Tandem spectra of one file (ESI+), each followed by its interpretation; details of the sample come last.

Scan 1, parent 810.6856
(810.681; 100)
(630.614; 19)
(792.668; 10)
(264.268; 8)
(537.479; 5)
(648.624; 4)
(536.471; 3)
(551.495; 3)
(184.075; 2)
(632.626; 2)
Likely formula C48H91NO8 ([M+H]+, ion C48H92NO8+). Estimated probability 0.92. Eluted at 10.3 min.
Peaks: 810.681 = C48H92NO8+ (precursor); 792.668 = C48H90NO7+ loss of H2O; 648.624 = C42H82NO3+; 632.626 = C46H80+•; 630.614 = C42H80NO2+; 264.268 = C18H34N+; 184.075 = C12H10NO+

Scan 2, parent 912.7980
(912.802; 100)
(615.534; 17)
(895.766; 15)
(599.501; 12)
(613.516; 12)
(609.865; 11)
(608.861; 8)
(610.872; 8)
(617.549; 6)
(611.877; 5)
The ion is C58H106NO6+. Likely class: Glycerolipids. Estimated probability 0.99. Eluted at 10.4 min.
Peaks: 912.802 = C58H106NO6+ (precursor); 617.549 = C40H73O4+; 615.534 = C40H71O4+; 613.516 = C40H69O4+; 599.501 = C39H67O4+

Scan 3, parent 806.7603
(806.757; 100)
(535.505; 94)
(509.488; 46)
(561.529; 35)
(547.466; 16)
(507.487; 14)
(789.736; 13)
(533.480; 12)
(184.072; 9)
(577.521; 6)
Best ion formula, uncertain: C51H100NO5+. Eluted at 10.5 min.
Peaks: 806.757 = C51H100NO5+ (precursor); 789.736 = C51H97O5+ loss of NH3; 577.521 = C37H69O4+; 535.505 = C35H67O3+; 533.480 = C34H63NO3+•; 509.488 = C33H65O3+

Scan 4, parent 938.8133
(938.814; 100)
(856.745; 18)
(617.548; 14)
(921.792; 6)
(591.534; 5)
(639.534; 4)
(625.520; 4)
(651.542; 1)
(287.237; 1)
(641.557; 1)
Lipid: TG 57:6 (C60H104O6, [M+NH4]+). Eluted at 10.5 min.
Peaks: 938.814 = C60H108NO6+ (precursor); 921.792 = C60H105O6+ loss of NH3; 856.745 = C55H100O6+•; 639.534 = C42H71O4+; 625.520 = C41H69O4+; 617.548 = C40H73O4+; 591.534 = C38H71O4+; 287.237 = C20H31O+

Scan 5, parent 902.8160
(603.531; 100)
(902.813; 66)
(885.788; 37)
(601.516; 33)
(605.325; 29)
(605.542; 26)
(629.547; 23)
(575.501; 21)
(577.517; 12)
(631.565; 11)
The ion is C57H108NO6+. Likely class: Glycerolipids. Estimated probability 1.00. Eluted at 10.7 min.
Peaks: 902.813 = C57H108NO6+ (precursor); 885.788 = C57H105O6+ loss of NH3; 631.565 = C41H75O4+; 629.547 = C41H73O4+; 605.542 = C38H71NO4+•; 603.531 = C39H71O4+; 601.516 = C39H69O4+; 577.517 = C37H69O4+; 575.501 = C37H67O4+

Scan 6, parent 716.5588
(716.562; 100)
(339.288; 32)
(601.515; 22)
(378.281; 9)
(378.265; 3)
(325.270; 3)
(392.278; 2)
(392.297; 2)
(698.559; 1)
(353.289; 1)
The ion is C40H79NO7P+. Likely class: Glycerophospholipids. Estimated probability 0.99. Eluted at 11.0 min.
Peaks: 716.562 = C40H79NO7P+ (precursor); 601.515 = C39H69O4+; 392.278 = C23H38NO4+; 378.281 = C26H36NO+; 378.265 = C22H36NO4+; 339.288 = C21H39O3+

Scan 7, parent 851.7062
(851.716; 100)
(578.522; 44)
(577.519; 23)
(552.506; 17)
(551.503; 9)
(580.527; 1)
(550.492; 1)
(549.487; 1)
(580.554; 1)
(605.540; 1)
Best ion formula, uncertain: C53H96NaO6+. Eluted at 11.2 min.

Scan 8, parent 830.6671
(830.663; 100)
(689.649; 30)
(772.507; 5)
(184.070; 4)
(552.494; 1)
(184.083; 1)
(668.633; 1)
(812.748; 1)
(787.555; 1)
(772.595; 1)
Formula only (level 4): ion C47H93NO8P+; adduct uncertain. Eluted at 11.2 min.
Peaks: 830.663 = C47H93NO8P+ (precursor); 668.633 = C45H82NO2+; 552.494 = C34H66NO4+

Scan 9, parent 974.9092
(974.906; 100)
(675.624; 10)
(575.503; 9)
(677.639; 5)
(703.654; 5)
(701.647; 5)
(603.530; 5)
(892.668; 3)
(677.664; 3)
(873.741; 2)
The ion is C62H120NO6+. Likely class: Glycerolipids. Estimated probability 1.00. Eluted at 11.5 min.
Peaks: 974.906 = C62H120NO6+ (precursor); 703.654 = C46H87O4+; 701.647 = C46H85O4+; 677.639 = C44H85O4+; 675.624 = C44H83O4+; 603.530 = C39H71O4+; 575.503 = C37H67O4+

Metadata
Species: Mus musculus
Sample metadata: time: 16 weeks of age; strain: C57BL/6; material: sciatic nerve; treatment: control diet
Title: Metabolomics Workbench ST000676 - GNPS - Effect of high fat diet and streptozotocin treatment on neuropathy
